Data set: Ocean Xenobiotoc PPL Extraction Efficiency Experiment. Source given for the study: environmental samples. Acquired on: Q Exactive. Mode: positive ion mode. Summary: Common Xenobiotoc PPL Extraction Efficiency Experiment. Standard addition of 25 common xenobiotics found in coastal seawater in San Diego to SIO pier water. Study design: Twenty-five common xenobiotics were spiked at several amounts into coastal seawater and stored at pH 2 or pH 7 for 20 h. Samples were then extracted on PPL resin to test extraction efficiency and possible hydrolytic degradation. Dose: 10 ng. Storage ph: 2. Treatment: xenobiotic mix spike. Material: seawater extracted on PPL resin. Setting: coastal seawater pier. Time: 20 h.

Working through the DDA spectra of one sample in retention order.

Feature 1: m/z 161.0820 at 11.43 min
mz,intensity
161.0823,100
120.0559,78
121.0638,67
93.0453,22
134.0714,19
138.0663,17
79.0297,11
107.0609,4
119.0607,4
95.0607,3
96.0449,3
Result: Composition C8H9N4+; not identified further.
Peak assignments: 79.0297 C4H3N2+ (C4H6N2 lost); 93.0453 C5H5N2+ (C3H4N2 lost); 107.0609 C6H7N2+ (C2H2N2 lost); 119.0607 C7H7N2+ (CH2N2 lost); 120.0559 C6H6N3+ (C2H3N lost); 121.0638 C6H7N3+•; 134.0714 C7H8N3+ (HCN lost); 161.0823 C8H9N4+ (precursor)

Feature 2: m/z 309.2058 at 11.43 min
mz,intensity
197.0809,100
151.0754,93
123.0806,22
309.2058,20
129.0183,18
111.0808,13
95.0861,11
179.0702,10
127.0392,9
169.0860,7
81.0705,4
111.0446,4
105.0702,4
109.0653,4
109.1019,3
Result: Composition C18H29O4+; not identified further.
Peak assignments: 81.0705 C6H9+; 95.0861 C7H11+; 111.0446 C6H7O2+; 111.0808 C7H11O+; 123.0806 C8H11O+; 127.0392 C6H7O3+; 129.0183 C5H5O4+; 151.0754 C9H11O2+; 169.0860 C9H13O3+; 179.0702 C10H11O3+; 197.0809 C10H13O4+; 309.2058 C18H29O4+ (precursor)

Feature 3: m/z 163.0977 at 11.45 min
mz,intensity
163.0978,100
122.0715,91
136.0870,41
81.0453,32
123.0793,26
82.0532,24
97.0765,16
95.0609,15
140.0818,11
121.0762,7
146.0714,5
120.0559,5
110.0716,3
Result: Composition C8H11N4+; not identified further.
Peak assignments: 81.0453 C4H5N2+ (C4H6N2 lost); 95.0609 C5H7N2+ (C3H4N2 lost); 97.0765 C5H9N2+ (C3H2N2 lost); 120.0559 C6H6N3+ (C2H5N lost); 121.0762 C7H9N2+ (CH2N2 lost); 122.0715 C6H8N3+ (C2H3N lost); 123.0793 C6H9N3+•; 136.0870 C7H10N3+ (HCN lost); 146.0714 C8H8N3+ (NH3 lost); 163.0978 C8H11N4+ (precursor)

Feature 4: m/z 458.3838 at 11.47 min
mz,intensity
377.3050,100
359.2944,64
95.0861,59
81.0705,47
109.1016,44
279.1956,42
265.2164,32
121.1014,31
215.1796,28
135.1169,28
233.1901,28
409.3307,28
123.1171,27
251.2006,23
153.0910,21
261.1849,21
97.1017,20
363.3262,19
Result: Ion C26H52NO5+, likely [M+NH4]+ of C26H48O5; structure open.
Peak assignments: 81.0705 C6H9+; 95.0861 C7H11+; 97.1017 C7H13+; 109.1016 C8H13+; 123.1171 C9H15+; 135.1169 C10H15+; 153.0910 C9H13O2+; 215.1796 C16H23+; 233.1901 C16H25O+; 251.2006 C16H27O2+; 359.2944 C24H39O2+ (C2H13NO3 lost); 363.3262 C24H43O2+ (C2H9NO3 lost); 377.3050 C24H41O3+ (C2H11NO2 lost)

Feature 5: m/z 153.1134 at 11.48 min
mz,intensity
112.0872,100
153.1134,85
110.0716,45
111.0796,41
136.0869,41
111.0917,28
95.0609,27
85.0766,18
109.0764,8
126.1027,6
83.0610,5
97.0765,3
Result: Composition C7H13N4+; not identified further.
Peak assignments: 83.0610 C4H7N2+ (C3H6N2 lost); 85.0766 C4H9N2+ (C3H4N2 lost); 95.0609 C5H7N2+ (C2H6N2 lost); 109.0764 C6H9N2+ (CH4N2 lost); 110.0716 C5H8N3+ (C2H5N lost); 111.0917 C6H11N2+ (CH2N2 lost); 112.0872 C5H10N3+ (C2H3N lost); 126.1027 C6H12N3+ (HCN lost); 136.0869 C7H10N3+ (NH3 lost); 153.1134 C7H13N4+ (precursor)

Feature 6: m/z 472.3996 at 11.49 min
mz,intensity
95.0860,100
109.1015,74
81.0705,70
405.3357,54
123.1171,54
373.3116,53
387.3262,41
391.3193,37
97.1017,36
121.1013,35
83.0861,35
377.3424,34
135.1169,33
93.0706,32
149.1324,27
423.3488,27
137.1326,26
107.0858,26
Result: Ion C27H54NO5+, likely [M+NH4]+ of C27H50O5; structure open.
Peak assignments: 81.0705 C6H9+; 83.0861 C6H11+; 93.0706 C7H9+; 95.0860 C7H11+; 97.1017 C7H13+; 107.0858 C8H11+; 109.1015 C8H13+; 123.1171 C9H15+; 135.1169 C10H15+; 137.1326 C10H17+; 149.1324 C11H17+; 373.3116 C25H41O2+ (C2H13NO3 lost); 377.3424 C25H45O2+ (C2H9NO3 lost); 387.3262 C26H43O2+ (CH11NO3 lost); 423.3488 C26H47O4+ (CH7NO lost)

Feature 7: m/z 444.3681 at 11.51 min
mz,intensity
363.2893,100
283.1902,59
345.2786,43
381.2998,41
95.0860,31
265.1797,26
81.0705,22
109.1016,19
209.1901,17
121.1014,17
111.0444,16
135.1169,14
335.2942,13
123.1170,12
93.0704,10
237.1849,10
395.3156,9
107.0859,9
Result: Ion C25H50NO5+, likely [M+NH4]+ of C25H46O5; structure open.
Peak assignments: 81.0705 C6H9+; 93.0704 C7H9+; 95.0860 C7H11+; 107.0859 C8H11+; 109.1016 C8H13+; 111.0444 C6H7O2+; 123.1170 C9H15+; 135.1169 C10H15+; 209.1901 C14H25O+; 237.1849 C15H25O2+; 345.2786 C23H37O2+ (C2H13NO3 lost); 363.2893 C23H39O3+ (C2H11NO2 lost); 381.2998 C23H41O4+ (C2H9NO lost); 395.3156 C24H43O4+ (CH7NO lost)

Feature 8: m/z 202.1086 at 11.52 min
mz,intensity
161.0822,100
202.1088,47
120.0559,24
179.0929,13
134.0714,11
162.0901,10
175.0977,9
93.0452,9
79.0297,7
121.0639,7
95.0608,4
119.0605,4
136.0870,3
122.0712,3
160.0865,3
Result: Composition C10H12N5+; not identified further.
Peak assignments: 79.0297 C4H3N2+; 93.0452 C5H5N2+; 120.0559 C6H6N3+ (C4H6N2 lost); 134.0714 C7H8N3+ (C3H4N2 lost); 161.0822 C8H9N4+ (C2H3N lost); 175.0977 C9H11N4+ (HCN lost); 202.1088 C10H12N5+ (precursor)

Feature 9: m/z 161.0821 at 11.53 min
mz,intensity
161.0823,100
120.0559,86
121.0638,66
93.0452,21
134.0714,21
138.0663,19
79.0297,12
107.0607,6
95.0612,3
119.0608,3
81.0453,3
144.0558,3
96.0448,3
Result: Composition C8H9N4+; not identified further.
Peak assignments: 79.0297 C4H3N2+ (C4H6N2 lost); 93.0452 C5H5N2+ (C3H4N2 lost); 95.0612 C5H7N2+ (C3H2N2 lost); 107.0607 C6H7N2+ (C2H2N2 lost); 120.0559 C6H6N3+ (C2H3N lost); 121.0638 C6H7N3+•; 134.0714 C7H8N3+ (HCN lost); 161.0823 C8H9N4+ (precursor)

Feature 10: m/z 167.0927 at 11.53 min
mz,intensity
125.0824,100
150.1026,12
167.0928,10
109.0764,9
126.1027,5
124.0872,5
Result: Ion C7H11N4O+, likely [M+H]+ of C7H10N4O; structure open. Likely class: Organonitrogen compounds.
Peak assignments: 109.0764 C6H9N2+ (CH2N2O lost); 124.0872 C6H10N3+ (HNCO lost); 125.0824 C5H9N4+ (C2H2O lost); 167.0928 C7H11N4O+ (precursor)
Chance of each structure for C7H10N4O [M+H]+: CC(=O)Nc1nc(C)nc(C)n1 (in silico) (6%); CC(=O)Nc1nnc(C)c(C)n1 (in silico) (5%); N-[6-(methylamino)pyrimidin-4-yl]acetamide, CNc1cc(NC(C)=O)ncn1 (4%); not listed (85%)

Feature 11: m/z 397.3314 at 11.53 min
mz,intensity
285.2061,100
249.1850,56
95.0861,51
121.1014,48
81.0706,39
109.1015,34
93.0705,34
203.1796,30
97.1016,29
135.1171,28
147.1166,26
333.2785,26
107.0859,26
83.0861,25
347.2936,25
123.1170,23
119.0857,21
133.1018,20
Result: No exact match. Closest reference: FA 18:2 ethyl ester ([M+H]+ 309.2788), shifted by +88.0524 (+C4H8O2). Formula C24H44O4, [M+H]+. Treat the relationship as a lead only.
Peak assignments: 81.0706 C6H9+; 83.0861 C6H11+; 93.0705 C7H9+; 95.0861 C7H11+; 97.1016 C7H13+; 107.0859 C8H11+; 109.1015 C8H13+; 119.0857 C9H11+; 123.1170 C9H15+; 135.1171 C10H15+; 147.1166 C11H15+

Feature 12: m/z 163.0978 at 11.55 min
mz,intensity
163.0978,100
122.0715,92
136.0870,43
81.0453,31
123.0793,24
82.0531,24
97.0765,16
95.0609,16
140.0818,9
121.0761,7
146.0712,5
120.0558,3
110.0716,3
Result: Composition C8H11N4+; not identified further.
Peak assignments: 81.0453 C4H5N2+ (C4H6N2 lost); 95.0609 C5H7N2+ (C3H4N2 lost); 97.0765 C5H9N2+ (C3H2N2 lost); 121.0761 C7H9N2+ (CH2N2 lost); 122.0715 C6H8N3+ (C2H3N lost); 123.0793 C6H9N3+•; 136.0870 C7H10N3+ (HCN lost); 146.0712 C8H8N3+ (NH3 lost); 163.0978 C8H11N4+ (precursor)

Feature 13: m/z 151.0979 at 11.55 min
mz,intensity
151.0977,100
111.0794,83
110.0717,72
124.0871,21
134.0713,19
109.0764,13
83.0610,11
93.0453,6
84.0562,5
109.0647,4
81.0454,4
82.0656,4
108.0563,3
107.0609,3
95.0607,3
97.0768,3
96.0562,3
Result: Composition C7H11N4+; not identified further.
Peak assignments: 81.0454 C4H5N2+ (C3H6N2 lost); 82.0656 C5H8N+ (C2H3N3 lost); 83.0610 C4H7N2+ (C3H4N2 lost); 84.0562 C3H6N3+ (C4H5N lost); 93.0453 C5H5N2+ (C2H6N2 lost); 109.0764 C6H9N2+ (CH2N2 lost); 110.0717 C5H8N3+ (C2H3N lost); 124.0871 C6H10N3+ (HCN lost); 134.0713 C7H8N3+ (NH3 lost); 151.0977 C7H11N4+ (precursor)

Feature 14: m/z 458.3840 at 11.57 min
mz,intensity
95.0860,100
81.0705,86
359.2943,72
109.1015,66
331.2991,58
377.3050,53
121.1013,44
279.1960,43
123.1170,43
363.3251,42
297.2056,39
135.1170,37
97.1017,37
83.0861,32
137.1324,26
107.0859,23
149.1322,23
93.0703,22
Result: Ion C26H52NO5+, likely [M+NH4]+ of C26H48O5; structure open.
Peak assignments: 81.0705 C6H9+; 83.0861 C6H11+; 93.0703 C7H9+; 95.0860 C7H11+; 97.1017 C7H13+; 107.0859 C8H11+; 109.1015 C8H13+; 123.1170 C9H15+; 135.1170 C10H15+; 137.1324 C10H17+; 149.1322 C11H17+; 359.2943 C24H39O2+ (C2H13NO3 lost); 377.3050 C24H41O3+ (C2H11NO2 lost)

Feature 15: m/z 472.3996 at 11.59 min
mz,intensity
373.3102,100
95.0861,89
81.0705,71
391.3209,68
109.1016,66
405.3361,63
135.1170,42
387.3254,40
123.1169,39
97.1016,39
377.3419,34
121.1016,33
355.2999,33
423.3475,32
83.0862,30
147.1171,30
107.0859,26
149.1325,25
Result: Composition C27H54NO5+; not identified further.
Peak assignments: 81.0705 C6H9+; 83.0862 C6H11+; 95.0861 C7H11+; 97.1016 C7H13+; 107.0859 C8H11+; 109.1016 C8H13+; 123.1169 C9H15+; 135.1170 C10H15+; 147.1171 C11H15+; 149.1325 C11H17+; 355.2999 C25H39O+; 373.3102 C25H41O2+ (C2H13NO3 lost); 377.3419 C25H45O2+ (C2H9NO3 lost); 391.3209 C25H43O3+ (C2H11NO2 lost); 405.3361 C26H45O3+ (CH9NO2 lost); 423.3475 C26H47O4+ (CH7NO lost)

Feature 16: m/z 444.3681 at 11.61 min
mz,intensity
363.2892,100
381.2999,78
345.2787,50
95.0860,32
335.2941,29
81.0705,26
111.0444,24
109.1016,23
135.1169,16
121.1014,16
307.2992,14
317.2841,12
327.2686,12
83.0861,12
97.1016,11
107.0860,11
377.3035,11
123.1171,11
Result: Composition C25H50NO5+; not identified further.
Peak assignments: 81.0705 C6H9+; 83.0861 C6H11+; 95.0860 C7H11+; 97.1016 C7H13+; 107.0860 C8H11+; 109.1016 C8H13+; 111.0444 C6H7O2+; 123.1171 C9H15+; 135.1169 C10H15+; 317.2841 C22H37O+; 327.2686 C23H35O+; 345.2787 C23H37O2+ (C2H13NO3 lost); 363.2892 C23H39O3+ (C2H11NO2 lost); 381.2999 C23H41O4+ (C2H9NO lost)

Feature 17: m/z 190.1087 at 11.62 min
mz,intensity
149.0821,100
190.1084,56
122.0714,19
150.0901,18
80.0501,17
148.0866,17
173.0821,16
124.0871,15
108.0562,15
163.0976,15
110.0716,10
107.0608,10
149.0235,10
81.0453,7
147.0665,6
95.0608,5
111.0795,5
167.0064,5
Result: Composition C9H12N5+; not identified further.
Peak assignments: 80.0501 C5H6N+; 81.0453 C4H5N2+; 95.0608 C5H7N2+ (C4H5N3 lost); 107.0608 C6H7N2+ (C3H5N3 lost); 108.0562 C5H6N3+ (C4H6N2 lost); 110.0716 C5H8N3+ (C4H4N2 lost); 122.0714 C6H8N3+ (C3H4N2 lost); 124.0871 C6H10N3+ (C3H2N2 lost); 147.0665 C7H7N4+ (C2H5N lost); 148.0866 C8H10N3+ (CH2N2 lost); 149.0821 C7H9N4+ (C2H3N lost); 150.0901 C7H10N4+•; 163.0976 C8H11N4+ (HCN lost); 173.0821 C9H9N4+ (NH3 lost); 190.1084 C9H12N5+ (precursor)

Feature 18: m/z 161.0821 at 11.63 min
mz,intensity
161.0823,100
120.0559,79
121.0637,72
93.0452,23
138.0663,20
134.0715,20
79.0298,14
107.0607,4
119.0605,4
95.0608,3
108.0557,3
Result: Composition C8H9N4+; not identified further.
Peak assignments: 79.0298 C4H3N2+ (C4H6N2 lost); 93.0452 C5H5N2+ (C3H4N2 lost); 95.0608 C5H7N2+ (C3H2N2 lost); 107.0607 C6H7N2+ (C2H2N2 lost); 119.0605 C7H7N2+ (CH2N2 lost); 120.0559 C6H6N3+ (C2H3N lost); 121.0637 C6H7N3+•; 134.0715 C7H8N3+ (HCN lost); 161.0823 C8H9N4+ (precursor)

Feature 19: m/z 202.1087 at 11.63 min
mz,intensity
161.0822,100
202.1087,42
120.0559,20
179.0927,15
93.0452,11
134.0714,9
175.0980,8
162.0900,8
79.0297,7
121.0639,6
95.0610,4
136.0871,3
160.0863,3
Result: Composition C10H12N5+; not identified further.
Peak assignments: 79.0297 C4H3N2+; 93.0452 C5H5N2+; 120.0559 C6H6N3+ (C4H6N2 lost); 134.0714 C7H8N3+ (C3H4N2 lost); 161.0822 C8H9N4+ (C2H3N lost); 175.0980 C9H11N4+ (HCN lost); 202.1087 C10H12N5+ (precursor)

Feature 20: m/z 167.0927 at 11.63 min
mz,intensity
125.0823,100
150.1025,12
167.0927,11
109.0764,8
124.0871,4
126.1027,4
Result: Ion C7H11N4O+, likely [M+H]+ of C7H10N4O; structure open. Likely class: Organonitrogen compounds.
Peak assignments: 109.0764 C6H9N2+ (CH2N2O lost); 124.0871 C6H10N3+ (HNCO lost); 125.0823 C5H9N4+ (C2H2O lost); 167.0927 C7H11N4O+ (precursor)
Chance of each structure for C7H10N4O [M+H]+: CC(=O)Nc1nc(C)nc(C)n1 (in silico) (6%); CC(=O)Nc1nnc(C)c(C)n1 (in silico) (5%); N-[6-(methylamino)pyrimidin-4-yl]acetamide, CNc1cc(NC(C)=O)ncn1 (4%); not listed (85%)

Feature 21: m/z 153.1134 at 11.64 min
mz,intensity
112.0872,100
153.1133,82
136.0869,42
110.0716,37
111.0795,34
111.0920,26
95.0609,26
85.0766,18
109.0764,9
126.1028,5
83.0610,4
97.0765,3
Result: Composition C7H13N4+; not identified further.
Peak assignments: 83.0610 C4H7N2+ (C3H6N2 lost); 85.0766 C4H9N2+ (C3H4N2 lost); 95.0609 C5H7N2+ (C2H6N2 lost); 109.0764 C6H9N2+ (CH4N2 lost); 110.0716 C5H8N3+ (C2H5N lost); 111.0920 C6H11N2+ (CH2N2 lost); 112.0872 C5H10N3+ (C2H3N lost); 126.1028 C6H12N3+ (HCN lost); 136.0869 C7H10N3+ (NH3 lost); 153.1133 C7H13N4+ (precursor)

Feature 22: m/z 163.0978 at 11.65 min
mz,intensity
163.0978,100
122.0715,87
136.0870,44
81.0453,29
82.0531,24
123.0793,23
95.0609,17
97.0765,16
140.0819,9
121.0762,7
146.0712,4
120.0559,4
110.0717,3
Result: Composition C8H11N4+; not identified further.
Peak assignments: 81.0453 C4H5N2+ (C4H6N2 lost); 95.0609 C5H7N2+ (C3H4N2 lost); 97.0765 C5H9N2+ (C3H2N2 lost); 120.0559 C6H6N3+ (C2H5N lost); 121.0762 C7H9N2+ (CH2N2 lost); 122.0715 C6H8N3+ (C2H3N lost); 123.0793 C6H9N3+•; 136.0870 C7H10N3+ (HCN lost); 146.0712 C8H8N3+ (NH3 lost); 163.0978 C8H11N4+ (precursor)

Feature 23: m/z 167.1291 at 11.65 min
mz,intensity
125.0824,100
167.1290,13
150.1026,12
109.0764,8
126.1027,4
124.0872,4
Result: Ion C8H15N4+, likely [M+H]+ of C8H14N4; structure open.
Peak assignments: 109.0764 C6H9N2+ (C2H6N2 lost); 124.0872 C6H10N3+ (C2H5N lost); 125.0824 C5H9N4+ (C3H6 lost); 126.1027 C6H12N3+ (C2H3N lost); 150.1026 C8H12N3+ (NH3 lost); 167.1290 C8H15N4+ (precursor)

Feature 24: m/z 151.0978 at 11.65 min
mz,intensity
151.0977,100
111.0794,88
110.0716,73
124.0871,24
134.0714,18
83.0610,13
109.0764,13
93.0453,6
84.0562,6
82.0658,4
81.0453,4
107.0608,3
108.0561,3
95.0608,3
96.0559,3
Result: Composition C7H11N4+; not identified further.
Peak assignments: 81.0453 C4H5N2+ (C3H6N2 lost); 82.0658 C5H8N+ (C2H3N3 lost); 83.0610 C4H7N2+ (C3H4N2 lost); 84.0562 C3H6N3+ (C4H5N lost); 93.0453 C5H5N2+ (C2H6N2 lost); 109.0764 C6H9N2+ (CH2N2 lost); 110.0716 C5H8N3+ (C2H3N lost); 124.0871 C6H10N3+ (HCN lost); 134.0714 C7H8N3+ (NH3 lost); 151.0977 C7H11N4+ (precursor)

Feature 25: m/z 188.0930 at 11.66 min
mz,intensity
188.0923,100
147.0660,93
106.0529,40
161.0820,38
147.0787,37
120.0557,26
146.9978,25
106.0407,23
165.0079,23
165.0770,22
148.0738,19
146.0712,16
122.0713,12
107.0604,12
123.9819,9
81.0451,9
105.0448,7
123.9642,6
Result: Composition C9H10N5+; not identified further.
Peak assignments: 81.0451 C4H5N2+; 105.0448 C6H5N2+ (C3H5N3 lost); 106.0407 C5H4N3+ (C4H6N2 lost); 106.0529 C6H6N2+•; 107.0604 C6H7N2+ (C3H3N3 lost); 120.0557 C6H6N3+ (C3H4N2 lost); 122.0713 C6H8N3+ (C3H2N2 lost); 146.0712 C8H8N3+ (CH2N2 lost); 147.0660 C7H7N4+ (C2H3N lost); 147.0787 C8H9N3+•; 148.0738 C7H8N4+•; 161.0820 C8H9N4+ (HCN lost); 188.0923 C9H10N5+ (precursor)

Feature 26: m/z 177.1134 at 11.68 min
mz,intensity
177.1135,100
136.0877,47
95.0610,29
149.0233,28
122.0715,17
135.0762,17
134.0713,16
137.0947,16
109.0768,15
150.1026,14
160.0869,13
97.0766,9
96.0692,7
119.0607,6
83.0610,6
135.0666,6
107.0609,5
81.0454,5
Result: Composition C9H13N4+; not identified further.
Peak assignments: 81.0454 C4H5N2+ (C5H8N2 lost); 83.0610 C4H7N2+ (C5H6N2 lost); 95.0610 C5H7N2+ (C4H6N2 lost); 97.0766 C5H9N2+ (C4H4N2 lost); 107.0609 C6H7N2+ (C3H6N2 lost); 109.0768 C6H9N2+ (C3H4N2 lost); 119.0607 C7H7N2+ (C2H6N2 lost); 122.0715 C6H8N3+ (C3H5N lost); 134.0713 C7H8N3+ (C2H5N lost); 135.0666 C6H7N4+ (C3H6 lost); 136.0877 C7H10N3+ (C2H3N lost); 137.0947 C7H11N3+•; 150.1026 C8H12N3+ (HCN lost); 160.0869 C9H10N3+ (NH3 lost); 177.1135 C9H13N4+ (precursor)

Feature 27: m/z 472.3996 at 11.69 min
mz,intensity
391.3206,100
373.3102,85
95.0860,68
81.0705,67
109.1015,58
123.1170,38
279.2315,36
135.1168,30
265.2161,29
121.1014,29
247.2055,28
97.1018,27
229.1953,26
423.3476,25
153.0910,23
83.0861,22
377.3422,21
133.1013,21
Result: Composition C27H54NO5+; not identified further.
Peak assignments: 81.0705 C6H9+; 83.0861 C6H11+; 95.0860 C7H11+; 97.1018 C7H13+; 109.1015 C8H13+; 123.1170 C9H15+; 135.1168 C10H15+; 153.0910 C9H13O2+; 229.1953 C17H25+; 247.2055 C17H27O+; 373.3102 C25H41O2+ (C2H13NO3 lost); 377.3422 C25H45O2+ (C2H9NO3 lost); 391.3206 C25H43O3+ (C2H11NO2 lost); 423.3476 C26H47O4+ (CH7NO lost)

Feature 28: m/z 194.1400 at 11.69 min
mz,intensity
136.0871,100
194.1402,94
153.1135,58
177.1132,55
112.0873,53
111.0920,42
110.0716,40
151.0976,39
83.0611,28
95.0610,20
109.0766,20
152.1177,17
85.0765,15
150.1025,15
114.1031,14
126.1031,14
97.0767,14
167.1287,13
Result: Composition C9H16N5+; not identified further.
Peak assignments: 83.0611 C4H7N2+; 85.0765 C4H9N2+; 95.0610 C5H7N2+ (C4H9N3 lost); 97.0767 C5H9N2+ (C4H7N3 lost); 109.0766 C6H9N2+ (C3H7N3 lost); 110.0716 C5H8N3+ (C4H8N2 lost); 111.0920 C6H11N2+ (C3H5N3 lost); 112.0873 C5H10N3+ (C4H6N2 lost); 114.1031 C5H12N3+ (C4H4N2 lost); 126.1031 C6H12N3+ (C3H4N2 lost); 136.0871 C7H10N3+ (C2H6N2 lost); 150.1025 C8H12N3+ (CH4N2 lost); 151.0976 C7H11N4+ (C2H5N lost); 152.1177 C8H14N3+ (CH2N2 lost); 153.1135 C7H13N4+ (C2H3N lost); 167.1287 C8H15N4+ (HCN lost); 194.1402 C9H16N5+ (precursor)

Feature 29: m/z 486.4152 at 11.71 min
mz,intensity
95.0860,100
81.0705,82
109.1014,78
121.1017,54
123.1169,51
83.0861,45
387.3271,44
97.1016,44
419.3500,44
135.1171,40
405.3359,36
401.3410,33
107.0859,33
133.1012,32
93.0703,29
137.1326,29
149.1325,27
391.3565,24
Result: Ion C28H56NO5+, likely [M+NH4]+ of C28H52O5; structure open.
Peak assignments: 81.0705 C6H9+; 83.0861 C6H11+; 93.0703 C7H9+; 95.0860 C7H11+; 97.1016 C7H13+; 107.0859 C8H11+; 109.1014 C8H13+; 123.1169 C9H15+; 135.1171 C10H15+; 137.1326 C10H17+; 149.1325 C11H17+; 387.3271 C26H43O2+ (C2H13NO3 lost)
